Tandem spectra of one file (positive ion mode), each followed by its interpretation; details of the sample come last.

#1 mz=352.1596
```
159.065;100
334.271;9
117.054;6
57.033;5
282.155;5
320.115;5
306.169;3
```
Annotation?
Likely formula C14H22O9 ([M+NH4]+, ion C14H26NO9+). tR 9.9 min.
Ranked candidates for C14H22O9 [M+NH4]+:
- 45% [2-acetyloxy-3-(2,3-diacetyloxypropoxy)propyl] acetate, CC(=O)OCC(COCC(COC(C)=O)OC(C)=O)OC(C)=O
- 13% CC(=O)OCC(COC(C)=O)OC(COC(C)=O)COC(C)=O
- 9% CC(=O)OCC(COC(C)=O)OCC(COC(C)=O)OC(C)=O
- 33% other
Fragment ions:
- 282.155 C11H24NO7+ (loss of C3H2O2)
- 159.065 C7H11O4+
- 117.054 C5H9O3+
- 57.033 C3H5O+

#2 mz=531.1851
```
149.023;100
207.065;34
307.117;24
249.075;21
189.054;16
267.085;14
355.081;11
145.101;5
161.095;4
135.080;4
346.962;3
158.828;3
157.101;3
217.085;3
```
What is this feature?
Best ion formula, uncertain: C27H31O11+. tR 16.4 min.
Fragment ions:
- 355.081 C19H15O7+
- 307.117 C16H19O6+
- 267.085 C13H15O6+
- 249.075 C13H13O5+
- 207.065 C11H11O4+
- 189.054 C11H9O3+
- 161.095 C11H13O+
- 149.023 C8H5O3+
- 145.101 C11H13+
- 135.080 C9H11O+

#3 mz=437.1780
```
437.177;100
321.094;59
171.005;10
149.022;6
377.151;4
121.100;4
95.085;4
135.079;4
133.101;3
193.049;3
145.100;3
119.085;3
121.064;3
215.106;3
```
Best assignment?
Likely formula C20H30O9 ([M+Na]+, ion C20H30NaO9+). Class: Benzene and substituted derivatives. tR 12.9 min.
Ranked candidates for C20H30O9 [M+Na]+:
- 15% CCOCCOCCOC(=O)c1ccccc1C(=O)OCCOCCOCCO (in silico)
- 15% CCC(CO)(CO)COC(=O)c1ccccc1C(=O)OCCOCCOCCO
- 70% other
Fragment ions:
- 437.177 precursor
- 321.094 C14H18NaO7+
- 215.106 C14H15O2+
- 193.049 C10H9O4+
- 149.022 C8H5O3+
- 145.100 C11H13+
- 135.079 C9H11O+
- 133.101 C10H13+
- 121.100 C9H13+
- 121.064 C8H9O+
- 119.085 C9H11+
- 95.085 C7H11+

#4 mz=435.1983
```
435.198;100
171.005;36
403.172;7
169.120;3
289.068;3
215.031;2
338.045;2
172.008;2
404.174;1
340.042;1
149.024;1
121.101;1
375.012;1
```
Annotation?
Likely formula C21H32O8 ([M+Na]+, ion C21H32NaO8+). Class: Benzene and substituted derivatives. tR 17.5 min.
Fragment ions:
- 435.198 precursor
- 403.172 C20H28NaO7+ (loss of CH4O)
- 289.068 C13H14NaO6+
- 215.031 C10H8NaO4+
- 169.120 C8H18NaO2+

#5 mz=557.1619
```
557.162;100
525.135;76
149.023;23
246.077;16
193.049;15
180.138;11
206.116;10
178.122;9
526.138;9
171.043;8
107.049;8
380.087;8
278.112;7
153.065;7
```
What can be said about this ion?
Likely formula C26H30O12 ([M+Na]+, ion C26H30NaO12+). tR 14.5 min.
Fragment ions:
- 557.162 precursor
- 525.135 C25H26NaO11+ (loss of CH4O)
- 193.049 C10H9O4+
- 171.043 C11H7O2+
- 149.023 C8H5O3+
- 107.049 C7H7O+

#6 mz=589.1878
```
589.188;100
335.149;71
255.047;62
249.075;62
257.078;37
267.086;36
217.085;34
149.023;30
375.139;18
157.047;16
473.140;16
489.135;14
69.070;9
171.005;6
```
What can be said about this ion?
Likely formula C27H34O13 ([M+Na]+, ion C27H34NaO13+). tR 17.1 min.
Fragment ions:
- 589.188 precursor
- 489.135 C22H26NaO11+
- 473.140 C22H26NaO10+
- 335.149 C18H23O6+
- 267.086 C13H15O6+
- 257.078 C13H14NaO4+
- 255.047 C9H12NaO7+
- 249.075 C13H13O5+
- 217.085 C13H13O3+
- 157.047 C5H10NaO4+
- 149.023 C8H5O3+
- 69.070 C5H9+

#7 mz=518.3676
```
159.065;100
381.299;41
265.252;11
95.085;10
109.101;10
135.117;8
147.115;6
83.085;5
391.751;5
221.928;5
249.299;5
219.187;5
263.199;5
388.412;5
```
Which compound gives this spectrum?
Likely formula C27H48O8 ([M+NH4]+, ion C27H52NO8+). tR 21.4 min.
Ranked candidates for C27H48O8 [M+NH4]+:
- 45% 2,3-diacetyloxypropyl 12-acetyloxyoctadecanoate, CCCCCCC(CCCCCCCCCCC(=O)OCC(COC(C)=O)OC(C)=O)OC(C)=O
- 7% 1,3-diacetyloxypropan-2-yl 12-acetyloxyoctadecanoate, CCCCCCC(CCCCCCCCCCC(=O)OC(COC(C)=O)COC(C)=O)OC(C)=O
- 6% CCCCCCCC(CCCCCCCCCC(=O)OCC(COC(C)=O)OC(C)=O)OC(C)=O
- 4% 2,3-diacetyloxypropyl 9-acetyloxyoctadecanoate, CCCCCCCCCC(CCCCCCCC(=O)OCC(COC(C)=O)OC(C)=O)OC(C)=O
- 3% 1,3-diacetyloxypropan-2-yl 10-acetyloxyoctadecanoate, CCCCCCCCC(CCCCCCCCC(=O)OC(COC(C)=O)COC(C)=O)OC(C)=O
- 35% other
Fragment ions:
- 381.299 C23H41O4+
- 265.252 C18H33O+
- 159.065 C7H11O4+
- 135.117 C10H15+
- 109.101 C8H13+
- 95.085 C7H11+
- 83.085 C6H11+

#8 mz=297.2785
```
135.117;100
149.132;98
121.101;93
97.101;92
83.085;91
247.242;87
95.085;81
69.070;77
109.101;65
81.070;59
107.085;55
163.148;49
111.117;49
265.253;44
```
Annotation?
Composition C19H37O2+; not identified further. Class: Fatty Acyls. tR 20.8 min.
Fragment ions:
- 265.253 C18H33O+ (loss of CH4O)
- 247.242 C18H31+ (loss of CH6O2)
- 163.148 C12H19+
- 149.132 C11H17+
- 135.117 C10H15+
- 121.101 C9H13+
- 111.117 C8H15+
- 109.101 C8H13+
- 107.085 C8H11+
- 97.101 C7H13+
- 95.085 C7H11+
- 83.085 C6H11+
- 81.070 C6H9+
- 69.070 C5H9+

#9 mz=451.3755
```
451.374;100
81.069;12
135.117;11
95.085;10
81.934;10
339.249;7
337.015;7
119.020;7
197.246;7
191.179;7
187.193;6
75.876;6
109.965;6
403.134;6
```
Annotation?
Unknown. tR 22.0 min.

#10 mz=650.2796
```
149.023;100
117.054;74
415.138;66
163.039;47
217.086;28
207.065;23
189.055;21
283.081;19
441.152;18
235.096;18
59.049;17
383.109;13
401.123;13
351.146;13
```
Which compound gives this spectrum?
Likely formula C32H40O13 ([M+NH4]+, ion C32H44NO13+). Class: Carboxylic acids and derivatives. tR 18.4 min.
Fragment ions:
- 415.138 C22H23O8+
- 401.123 C21H21O8+
- 351.146 C21H21NO4+•
- 283.081 C13H15O7+
- 235.096 C13H15O4+
- 217.086 C13H13O3+
- 207.065 C11H11O4+
- 189.055 C11H9O3+
- 163.039 C9H7O3+
- 149.023 C8H5O3+
- 117.054 C5H9O3+
- 59.049 C3H7O+

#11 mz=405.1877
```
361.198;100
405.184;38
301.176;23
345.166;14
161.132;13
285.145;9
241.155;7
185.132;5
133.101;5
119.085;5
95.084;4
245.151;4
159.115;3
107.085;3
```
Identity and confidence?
Likely formula C20H30O7 ([M+Na]+, ion C20H30NaO7+). tR 16.0 min.
Fragment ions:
- 405.184 precursor
- 361.198 C19H30NaO5+ (loss of CO2)
- 345.166 C18H26NaO5+ (loss of C2H4O2)
- 301.176 C17H26NaO3+
- 285.145 C16H22NaO3+
- 241.155 C15H22NaO+
- 185.132 C14H17+
- 161.132 C12H17+
- 133.101 C10H13+
- 119.085 C9H11+

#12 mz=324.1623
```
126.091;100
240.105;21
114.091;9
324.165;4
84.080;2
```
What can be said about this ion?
Likely formula C17H25NO3S ([M+H]+, ion C17H26NO3S+). tR 19.0 min.
Ranked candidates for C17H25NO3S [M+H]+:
- 5% 3-[(4-butylphenyl)sulfonylmethyl]azepan-2-one, CCCCc1ccc(S(=O)(=O)CC2CCCCNC2=O)cc1
- 5% 3-[(4-tert-butylphenyl)sulfonylmethyl]azepan-2-one, CC(C)(C)c1ccc(S(=O)(=O)CC2CCCCNC2=O)cc1
- 90% other
Fragment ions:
- 324.165 precursor
- 240.105 C12H18NO2S+ (loss of C5H8O)
- 126.091 C7H12NO+
- 114.091 C6H12NO+

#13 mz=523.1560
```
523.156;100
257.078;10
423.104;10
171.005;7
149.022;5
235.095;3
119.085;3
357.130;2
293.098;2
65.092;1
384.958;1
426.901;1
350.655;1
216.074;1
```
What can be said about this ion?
Likely formula C26H28O10 ([M+Na]+, ion C26H28NaO10+). tR 17.1 min.
Fragment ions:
- 523.156 precursor
- 423.104 C21H20NaO8+
- 357.130 C18H22NaO6+
- 293.098 C13H18NaO6+
- 257.078 C13H14NaO4+
- 149.022 C8H5O3+
- 119.085 C9H11+

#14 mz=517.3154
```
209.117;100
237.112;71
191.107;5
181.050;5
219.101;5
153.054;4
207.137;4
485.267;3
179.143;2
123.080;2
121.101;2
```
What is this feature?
Composition C30H45O7+; not identified further. tR 20.9 min.
Fragment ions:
- 237.112 C13H17O4+
- 219.101 C13H15O3+
- 209.117 C12H17O3+
- 207.137 C13H19O2+
- 191.107 C12H15O2+
- 181.050 C9H9O4+
- 153.054 C8H9O3+

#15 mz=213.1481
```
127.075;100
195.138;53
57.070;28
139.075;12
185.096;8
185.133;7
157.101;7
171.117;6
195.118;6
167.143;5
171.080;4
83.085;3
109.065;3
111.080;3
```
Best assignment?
Composition C12H21O3+; not identified further. tR 13.7 min.
Fragment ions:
- 195.138 C12H19O2+ (loss of H2O)
- 167.143 C11H19O+ (loss of CH2O2)
- 139.075 C8H11O2+ (loss of C4H10O)
- 127.075 C7H11O2+ (loss of C5H10O)
- 57.070 C4H9+

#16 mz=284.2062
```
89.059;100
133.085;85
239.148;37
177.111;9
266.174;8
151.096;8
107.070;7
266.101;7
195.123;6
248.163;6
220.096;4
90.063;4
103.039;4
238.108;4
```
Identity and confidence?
Likely formula C12H26O6 ([M+NH4]+, ion C12H30NO6+). Class: Organooxygen compounds. tR 2.8 min.
Ranked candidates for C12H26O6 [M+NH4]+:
- 41% 3,6,9,12,15-Pentaoxaheptadecan-1-ol, CCOCCOCCOCCOCCOCCO
- 59% other
Fragment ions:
- 239.148 C10H23O6+ (loss of C2H7N)
- 195.123 C8H19O5+ (loss of C4H11NO)
- 151.096 C6H15O4+
- 133.085 C6H13O3+
- 107.070 C4H11O3+
- 103.039 C4H7O3+
- 89.059 C4H9O2+

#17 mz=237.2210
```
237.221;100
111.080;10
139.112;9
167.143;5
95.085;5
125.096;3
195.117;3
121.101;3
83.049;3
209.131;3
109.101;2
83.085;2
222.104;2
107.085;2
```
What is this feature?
Likely formula C16H28O ([M+H]+, ion C16H29O+). tR 20.6 min.
Fragment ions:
- 237.221 precursor
- 167.143 C11H19O+ (loss of C5H10)
- 139.112 C9H15O+ (loss of C7H14)
- 125.096 C8H13O+
- 121.101 C9H13+
- 111.080 C7H11O+
- 109.101 C8H13+
- 107.085 C8H11+
- 95.085 C7H11+
- 83.085 C6H11+
- 83.049 C5H7O+

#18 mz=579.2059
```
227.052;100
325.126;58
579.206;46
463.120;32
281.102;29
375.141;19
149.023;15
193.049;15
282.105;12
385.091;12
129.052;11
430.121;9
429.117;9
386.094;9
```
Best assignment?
Not annotated. tR 12.1 min.

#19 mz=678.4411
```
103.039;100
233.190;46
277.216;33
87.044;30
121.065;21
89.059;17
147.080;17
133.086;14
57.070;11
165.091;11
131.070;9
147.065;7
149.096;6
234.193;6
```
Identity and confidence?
Likely formula C34H60O12 ([M+NH4]+, ion C34H64NO12+). tR 18.8 min.
Ranked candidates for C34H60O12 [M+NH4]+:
- 13% CC(C)(C)CC(C)(C)c1ccc(OCCOCCOCCOCCOCCOCCOCCOCCOCCOCC(=O)O)cc1 (in silico)
- 9% CCCCCCCCc1ccc(OCCOCCOCCOCCOCCOCCOCCOCCOCCOCC(=O)O)cc1
- 78% other
Fragment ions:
- 277.216 C18H29O2+
- 233.190 C16H25O+
- 165.091 C10H13O2+
- 149.096 C10H13O+
- 147.080 C10H11O+
- 147.065 C6H11O4+
- 133.086 C6H13O3+
- 131.070 C6H11O3+
- 121.065 C8H9O+
- 103.039 C4H7O3+
- 89.059 C4H9O2+
- 87.044 C4H7O2+
- 57.070 C4H9+

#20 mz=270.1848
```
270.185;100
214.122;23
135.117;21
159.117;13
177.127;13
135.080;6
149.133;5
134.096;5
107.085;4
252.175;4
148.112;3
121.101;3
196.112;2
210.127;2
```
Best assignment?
Likely formula C18H23NO ([M+H]+, ion C18H24NO+). tR 17.9 min.
Fragment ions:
- 270.185 precursor
- 252.175 C18H22N+ (loss of H2O)
- 214.122 C14H16NO+ (loss of C4H8)
- 210.127 C15H16N+ (loss of C3H8O)
- 196.112 C14H14N+ (loss of C4H10O)
- 177.127 C12H17O+ (loss of C6H7N)
- 159.117 C12H15+
- 149.133 C11H17+
- 148.112 C10H14N+
- 135.117 C10H15+
- 135.080 C9H11O+
- 134.096 C9H12N+
- 121.101 C9H13+
- 107.085 C8H11+

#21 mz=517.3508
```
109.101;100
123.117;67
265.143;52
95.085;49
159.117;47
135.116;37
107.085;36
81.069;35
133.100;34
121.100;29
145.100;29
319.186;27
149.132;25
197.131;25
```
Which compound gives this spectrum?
Composition C31H49O6+; not identified further. tR 20.8 min.
Fragment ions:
- 265.143 C15H21O4+
- 159.117 C12H15+
- 149.132 C11H17+
- 145.100 C11H13+
- 135.116 C10H15+
- 133.100 C10H13+
- 123.117 C9H15+
- 121.100 C9H13+
- 109.101 C8H13+
- 107.085 C8H11+
- 95.085 C7H11+
- 81.069 C6H9+

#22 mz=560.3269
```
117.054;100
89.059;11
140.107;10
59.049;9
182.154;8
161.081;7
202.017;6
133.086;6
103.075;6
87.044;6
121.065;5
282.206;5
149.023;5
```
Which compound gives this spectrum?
Likely formula C24H46O13 ([M+NH4]+, ion C24H50NO13+). tR 8.8 min.
Ranked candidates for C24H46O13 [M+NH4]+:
- 39% CCOC(=O)CCOCCOCCOCCOCCOCCOCCOCCOCCOCC(=O)OC
- 5% COC(=O)CCOCCOCCOCCOCCOCCOCCOCCOCCOCCC(=O)OC
- 56% other
Fragment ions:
- 282.206 C16H28NO3+
- 182.154 C11H20NO+
- 161.081 C7H13O4+
- 149.023 C8H5O3+
- 133.086 C6H13O3+
- 121.065 C8H9O+
- 117.054 C5H9O3+
- 103.075 C5H11O2+
- 89.059 C4H9O2+
- 87.044 C4H7O2+
- 59.049 C3H7O+

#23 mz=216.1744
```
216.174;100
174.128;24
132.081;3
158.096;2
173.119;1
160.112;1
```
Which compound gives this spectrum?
Composition C15H22N+; not identified further. tR 17.7 min.
Fragment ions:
- 216.174 precursor
- 174.128 C12H16N+ (loss of C3H6)
- 158.096 C11H12N+ (loss of C4H10)
- 132.081 C9H10N+ (loss of C6H12)

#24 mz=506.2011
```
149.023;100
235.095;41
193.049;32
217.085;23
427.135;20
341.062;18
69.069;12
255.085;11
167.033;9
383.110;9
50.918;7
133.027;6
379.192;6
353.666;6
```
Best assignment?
Likely formula C25H28O10 ([M+NH4]+, ion C25H32NO10+). tR 14.9 min.
Fragment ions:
- 255.085 C12H15O6+
- 235.095 C13H15O4+
- 217.085 C13H13O3+
- 193.049 C10H9O4+
- 167.033 C8H7O4+
- 149.023 C8H5O3+
- 133.027 C8H5O2+
- 69.069 C5H9+

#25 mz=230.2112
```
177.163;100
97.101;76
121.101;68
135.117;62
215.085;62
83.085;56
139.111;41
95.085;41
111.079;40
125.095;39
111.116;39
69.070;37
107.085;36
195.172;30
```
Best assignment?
Composition C13H28NO2+; not identified further. tR 12.1 min.
Fragment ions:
- 177.163 C13H21+ (loss of 2 H2O + NH3)
- 135.117 C10H15+ (loss of C3H13NO2)
- 125.095 C8H13O+
- 121.101 C9H13+
- 111.116 C8H15+
- 111.079 C7H11O+
- 107.085 C8H11+
- 97.101 C7H13+
- 95.085 C7H11+
- 83.085 C6H11+
- 69.070 C5H9+

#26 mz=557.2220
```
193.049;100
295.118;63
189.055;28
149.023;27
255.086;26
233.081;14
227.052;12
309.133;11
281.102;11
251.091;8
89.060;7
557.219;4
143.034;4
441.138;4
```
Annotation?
Likely formula C26H36O13 ([M+H]+, ion C26H37O13+). Another ion of the same compound would help confirm this. tR 12.1 min.
Fragment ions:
- 557.219 precursor
- 309.133 C16H21O6+
- 295.118 C15H19O6+
- 281.102 C14H17O6+
- 255.086 C12H15O6+
- 251.091 C13H15O5+
- 233.081 C13H13O4+
- 193.049 C10H9O4+
- 189.055 C11H9O3+
- 149.023 C8H5O3+
- 89.060 C4H9O2+

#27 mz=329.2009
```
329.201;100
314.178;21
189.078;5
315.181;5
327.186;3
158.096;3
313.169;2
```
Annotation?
Best ion formula, uncertain: C23H25N2+. tR 13.9 min.
Fragment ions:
- 329.201 precursor
- 314.178 C22H22N2+•
- 313.169 C22H21N2+ (loss of CH4)
- 158.096 C11H12N+

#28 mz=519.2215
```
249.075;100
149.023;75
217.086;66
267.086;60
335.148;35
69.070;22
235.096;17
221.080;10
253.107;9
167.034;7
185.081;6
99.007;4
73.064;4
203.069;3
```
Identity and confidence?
Precursor ion composition C27H35O10+; no structure assigned. tR 17.3 min.
Fragment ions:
- 335.148 C18H23O6+
- 267.086 C13H15O6+
- 253.107 C13H17O5+
- 249.075 C13H13O5+
- 235.096 C13H15O4+
- 221.080 C12H13O4+
- 217.086 C13H13O3+
- 185.081 C9H13O4+
- 167.034 C8H7O4+
- 149.023 C8H5O3+
- 99.007 C4H3O3+
- 69.070 C5H9+

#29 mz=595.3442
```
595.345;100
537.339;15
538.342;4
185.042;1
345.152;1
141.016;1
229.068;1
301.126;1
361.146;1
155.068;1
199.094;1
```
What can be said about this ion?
Likely formula C30H52O10 ([M+Na]+, ion C30H52NaO10+). tR 18.8 min.
Ranked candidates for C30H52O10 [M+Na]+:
- 34% CCCCCCCCc1ccc(OCCOCCOCCOCCOCCOCCOCCOCC(=O)O)cc1
- 10% CC(C)(C)CC(C)(C)c1ccc(OCCOCCOCCOCCOCCOCCOCCOCC(=O)O)cc1 (in silico)
- 56% other
Fragment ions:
- 595.345 precursor
- 537.339 C28H50NaO8+ (loss of C2H2O2)
- 345.152 C14H26NaO8+
- 301.126 C12H22NaO7+
- 229.068 C8H14NaO6+
- 185.042 C6H10NaO5+
- 141.016 C4H6NaO4+

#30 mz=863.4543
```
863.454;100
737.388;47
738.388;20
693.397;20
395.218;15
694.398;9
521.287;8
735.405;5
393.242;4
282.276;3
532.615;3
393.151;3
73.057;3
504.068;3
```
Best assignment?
Likely formula C47H68O13 ([M+Na]+, ion C47H68NaO13+). Another ion of the same compound would help confirm this. tR 21.0 min.
Fragment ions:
- 863.454 precursor
- 737.388 C42H57O11+
- 735.405 C41H60NaO10+
- 521.287 C30H42NaO6+
- 395.218 C23H32NaO4+
- 393.242 C26H33O3+
- 393.151 C18H26NaO8+

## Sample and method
Source given for the study: environmental samples
Acquired on: Q Exactive
Preparation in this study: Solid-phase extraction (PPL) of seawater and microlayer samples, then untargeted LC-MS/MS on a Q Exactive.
Material: dissolved organic matter
Extract: solid-phase extraction (PPL)
Setting: seaspray mesocosm
Dataset: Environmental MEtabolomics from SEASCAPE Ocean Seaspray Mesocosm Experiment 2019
